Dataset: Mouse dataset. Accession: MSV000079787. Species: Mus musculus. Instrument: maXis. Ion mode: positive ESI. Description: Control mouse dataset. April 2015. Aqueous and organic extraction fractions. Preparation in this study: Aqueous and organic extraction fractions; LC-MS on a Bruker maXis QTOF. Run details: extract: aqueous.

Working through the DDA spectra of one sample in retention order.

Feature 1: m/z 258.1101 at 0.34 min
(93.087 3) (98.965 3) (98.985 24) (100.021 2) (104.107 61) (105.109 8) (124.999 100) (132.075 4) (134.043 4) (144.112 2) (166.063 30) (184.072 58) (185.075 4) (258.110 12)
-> The ion is C8H21NO6P+. Class: Glycerophospholipids.
Annotated peaks: 98.985 = H4O4P+; 104.107 = C5H14NO+; 124.999 = C2H6O4P+; 166.063 = C5H13NO3P+; 258.110 = C8H21NO6P+ (precursor)

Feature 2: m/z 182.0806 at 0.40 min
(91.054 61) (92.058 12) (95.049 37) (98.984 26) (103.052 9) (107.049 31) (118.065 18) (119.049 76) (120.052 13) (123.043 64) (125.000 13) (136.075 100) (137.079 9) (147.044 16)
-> Formula C9H11NO3, ion [M+H]+. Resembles Tyrosine (NC(Cc1ccc(O)cc1)C(=O)O) but not peak for peak; possibly an isomer. Belongs to Organic acids and derivatives > Carboxylic acids and derivatives.
Annotated peaks: 91.054 = C7H7+; 95.049 = C6H7O+; 107.049 = C7H7O+; 118.065 = C8H8N+; 119.049 = C8H7O+; 123.043 = C7H7O2+; 136.075 = C8H10NO+; 147.044 = C9H7O2+

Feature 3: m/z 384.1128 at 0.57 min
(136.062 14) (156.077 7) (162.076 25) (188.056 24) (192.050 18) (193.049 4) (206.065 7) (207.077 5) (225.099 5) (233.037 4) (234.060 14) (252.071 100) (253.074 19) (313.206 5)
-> C14H17N5O8, [M+H]+: S-N6-succinyladenosine or an isomer (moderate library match). O=C(O)CC(Nc1ncnc2c1ncn2C1OC(CO)C(O)C1O)C(=O)O. Belongs to Nucleosides, nucleotides, and analogues > Purine nucleosides.
Annotated peaks: 252.071 = C9H10N5O4+

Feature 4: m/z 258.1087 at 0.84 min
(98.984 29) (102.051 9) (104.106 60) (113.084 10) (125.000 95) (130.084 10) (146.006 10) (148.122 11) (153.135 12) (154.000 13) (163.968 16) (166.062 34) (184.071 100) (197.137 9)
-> The ion is C8H21NO6P+.
Annotated peaks: 98.984 = H4O4P+; 104.106 = C5H14NO+; 125.000 = C2H6O4P+; 166.062 = C5H13NO3P+

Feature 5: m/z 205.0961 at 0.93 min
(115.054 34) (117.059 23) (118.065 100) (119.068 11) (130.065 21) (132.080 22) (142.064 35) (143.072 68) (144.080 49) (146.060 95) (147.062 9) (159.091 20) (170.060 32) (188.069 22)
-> Tryptophan, C11H12N2O2, [M+H]+, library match (level 2). SMILES NC(Cc1c[nH]c2ccccc12)C(=O)O. (Organoheterocyclic compounds / Indoles and derivatives).
Annotated peaks: 115.054 = C9H7+; 118.065 = C8H8N+ (*c1c[nH]c2ccccc12); 130.065 = C9H8N+ indolylmethyl (quinolinium); 132.080 = C9H10N+ (*Cc1c[nH]c2ccccc12); 142.064 = C10H8N+; 144.080 = C10H10N+; 146.060 = C9H8NO+; 159.091 = C10H11N2+ tryptophan immonium; 170.060 = C11H8NO+; 188.069 = C11H10NO2+

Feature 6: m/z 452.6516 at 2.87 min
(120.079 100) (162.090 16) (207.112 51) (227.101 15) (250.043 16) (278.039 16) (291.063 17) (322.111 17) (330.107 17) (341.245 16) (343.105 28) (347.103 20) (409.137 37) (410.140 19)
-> Unassigned.

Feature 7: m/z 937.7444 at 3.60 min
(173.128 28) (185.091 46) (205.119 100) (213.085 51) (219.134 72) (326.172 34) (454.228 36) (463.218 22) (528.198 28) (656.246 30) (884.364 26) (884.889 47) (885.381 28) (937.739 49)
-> No confident match or formula.

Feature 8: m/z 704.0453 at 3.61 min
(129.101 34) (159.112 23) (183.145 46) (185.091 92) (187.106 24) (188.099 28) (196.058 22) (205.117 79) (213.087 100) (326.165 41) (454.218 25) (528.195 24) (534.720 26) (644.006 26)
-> Unknown.

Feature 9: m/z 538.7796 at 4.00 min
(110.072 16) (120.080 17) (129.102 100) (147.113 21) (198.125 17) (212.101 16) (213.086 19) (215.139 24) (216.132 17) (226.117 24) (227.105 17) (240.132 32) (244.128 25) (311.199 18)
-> Not annotated.

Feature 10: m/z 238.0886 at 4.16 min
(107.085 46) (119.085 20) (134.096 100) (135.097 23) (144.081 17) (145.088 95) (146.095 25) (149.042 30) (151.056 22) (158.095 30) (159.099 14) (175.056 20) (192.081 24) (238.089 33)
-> Likely formula C12H15NO2S ([M+H]+, ion C12H16NO2S+). Class: Carboxylic acids and derivatives.
Candidates for C12H15NO2S [M+H]+, with the chance of each: 16% 2-(3,4-dimethylphenyl)-1,3-thiazolidine-4-carboxylic acid, Cc1ccc(C2NC(C(=O)O)CS2)cc1C; 16% 2-(3,5-dimethylphenyl)-1,3-thiazolidine-4-carboxylic acid, Cc1cc(C)cc(C2NC(C(=O)O)CS2)c1; 68% not listed
Annotated peaks: 107.085 = C8H11+; 119.085 = C9H11+; 134.096 = C9H12N+; 144.081 = C10H10N+; 146.095 = C10H12N+; 149.042 = C9H9S+; 151.056 = C9H11S+; 158.095 = C11H12N+; 175.056 = C11H11S+; 238.089 = C12H16NO2S+ (precursor)

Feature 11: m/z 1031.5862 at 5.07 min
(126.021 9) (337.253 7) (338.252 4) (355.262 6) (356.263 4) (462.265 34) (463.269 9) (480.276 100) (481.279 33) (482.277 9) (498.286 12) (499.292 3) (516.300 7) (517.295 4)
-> The ion is C52H91N2O14S2+. Class: Steroids and steroid derivatives.
Candidates for C26H45NO7S [2M+H]+, with the chance of each: 30% taurohyocholic acid, CC(CCC(=O)NCCS(=O)(=O)O)C1CCC2C3C(O)C(O)C4CC(O)CCC4(C)C3CCC12C; 70% not listed
Annotated peaks: 126.021 = C2H8NO3S+

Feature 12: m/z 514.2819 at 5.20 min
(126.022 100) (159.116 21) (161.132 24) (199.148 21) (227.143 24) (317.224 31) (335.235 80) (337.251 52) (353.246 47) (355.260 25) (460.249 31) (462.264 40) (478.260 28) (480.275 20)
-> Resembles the [M+H-H2O]+ spectrum of taurohyocholic acid (CC(CCC(=O)NCCS(=O)(=O)O)C1CCC2C3C(O)C(O)C4CC(O)CCC4(C)C3CCC12C, m/z 498.2884); the precursor differs by +O. That gives C26H44NO7S+. The formula is firmer than the structure.
Annotated peaks: 126.022 = C2H8NO3S+; 159.116 = C12H15+; 161.132 = C12H17+; 199.148 = C15H19+; 227.143 = C16H19O+; 335.235 = C24H31O+; 337.251 = C24H33O+; 353.246 = C24H33O2+; 355.260 = C24H35O2+; 478.260 = C26H40NO5S+

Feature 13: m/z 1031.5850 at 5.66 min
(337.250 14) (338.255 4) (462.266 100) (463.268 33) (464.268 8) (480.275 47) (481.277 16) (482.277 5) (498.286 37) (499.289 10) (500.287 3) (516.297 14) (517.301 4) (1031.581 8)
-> The ion is C52H91N2O14S2+. Class: Steroids and steroid derivatives.

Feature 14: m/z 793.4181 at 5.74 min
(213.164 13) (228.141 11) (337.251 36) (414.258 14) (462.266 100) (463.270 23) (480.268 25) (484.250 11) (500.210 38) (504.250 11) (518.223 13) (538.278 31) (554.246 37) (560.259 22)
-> No confident match or formula.

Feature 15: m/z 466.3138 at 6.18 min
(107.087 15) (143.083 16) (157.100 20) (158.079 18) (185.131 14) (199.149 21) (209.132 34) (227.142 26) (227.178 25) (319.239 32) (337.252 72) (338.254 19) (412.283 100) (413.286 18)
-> Tentative: glycocholic acid (C26H43NO6, [M+H]+), CC(CCC(=O)NCC(=O)O)C1CCC2C3C(O)CC4CC(O)CCC4(C)C3CC(O)C12C, or a close isomer. Class: Steroids and steroid derivatives.
Annotated peaks: 157.100 = C12H13+; 158.079 = C7H12NO3+; 185.131 = C14H17+; 209.132 = C16H17+; 227.142 = C16H19O+; 227.178 = C17H23+; 319.239 = C24H31+; 337.252 = C24H33O+; 412.283 = C26H38NO3+

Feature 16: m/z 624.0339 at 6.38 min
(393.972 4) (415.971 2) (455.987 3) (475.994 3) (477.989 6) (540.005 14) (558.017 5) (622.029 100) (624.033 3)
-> Unassigned.

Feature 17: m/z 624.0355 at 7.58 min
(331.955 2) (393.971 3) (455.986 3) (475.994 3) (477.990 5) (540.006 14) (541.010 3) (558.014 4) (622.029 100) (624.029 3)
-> Unknown.

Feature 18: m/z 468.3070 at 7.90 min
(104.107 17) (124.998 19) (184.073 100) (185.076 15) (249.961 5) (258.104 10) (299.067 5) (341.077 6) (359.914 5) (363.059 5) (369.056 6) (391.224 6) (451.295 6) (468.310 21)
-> Level 3: LPC 14:0 | C22H46NO7P | [M+H]+.
Annotated peaks: 104.107 = C5H14NO+; 124.998 = C2H6O4P+; 391.224 = C19H36O6P+; 468.310 = C22H47NO7P+ (precursor)

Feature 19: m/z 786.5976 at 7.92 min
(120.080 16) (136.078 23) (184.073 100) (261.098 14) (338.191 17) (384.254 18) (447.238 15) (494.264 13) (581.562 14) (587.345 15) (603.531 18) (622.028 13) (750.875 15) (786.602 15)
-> Level 3: PC 36:2 | C44H84NO8P | [M+H]+.
Annotated peaks: 120.080 = C8H10N+; 581.562 = C41H73O+; 603.531 = C39H71O4+; 786.602 = C44H85NO8P+ (precursor)

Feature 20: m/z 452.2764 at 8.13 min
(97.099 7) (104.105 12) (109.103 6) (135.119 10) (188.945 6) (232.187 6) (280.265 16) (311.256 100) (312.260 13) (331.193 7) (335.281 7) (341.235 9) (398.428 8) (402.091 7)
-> Fragments are those of a lysophosphatidylethanolamine. Mass fits LPE 16:1, C21H42NO7P, as [M+H]+.
Annotated peaks: 97.099 = C7H13+; 311.256 = C19H35O3+
